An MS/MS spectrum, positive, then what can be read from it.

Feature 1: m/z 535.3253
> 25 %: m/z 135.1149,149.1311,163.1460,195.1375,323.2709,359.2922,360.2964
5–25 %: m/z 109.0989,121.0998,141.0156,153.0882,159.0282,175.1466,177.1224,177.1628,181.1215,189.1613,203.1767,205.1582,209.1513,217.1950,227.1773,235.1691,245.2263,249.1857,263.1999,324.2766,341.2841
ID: Ion C30H47O8+, likely [M+H]+ of C30H46O8; structure open. Retention 5.4 min.
Fragment ions: 359.2922: C24H39O2+ | 323.2709: C24H35+ | 263.1999: C17H27O2+ | 227.1773: C17H23+ | 209.1513: C13H21O2+ | 205.1582: C14H21O+ | 203.1767: C15H23+ | 195.1375: C12H19O2+ | 189.1613: C14H21+ | 181.1215: C11H17O2+ | 177.1628: C13H21+ | 175.1466: C13H19+ | 163.1460: C12H19+ | 159.0282: C6H7O5+ | 149.1311: C11H17+ | 135.1149: C10H15+ | 121.0998: C9H13+
Ranked candidates for C30H48O9 [M+H-H2O]+: lithocholoyl-3-O-(beta-glucuronate), CC(CCC(=O)O)C1CCC2C3CCC4CC(OC5OC(C(=O)O)C(O)C(O)C5O)CCC4(C)C3CCC12C (0.09) | lithocholoyl-24-O-(beta-glucuronate), CC(CCC(=O)OC1OC(C(=O)O)C(O)C(O)C1O)C1CCC2C3CCC4CC(O)CCC4(C)C3CCC12C (0.04) | none of these (0.87)

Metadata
Source given for the study: animalia
MS platform: maXis
Preparation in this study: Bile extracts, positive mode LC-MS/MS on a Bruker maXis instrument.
Method: positive mode LC-MS/MS, maXis
Material: bile
Title: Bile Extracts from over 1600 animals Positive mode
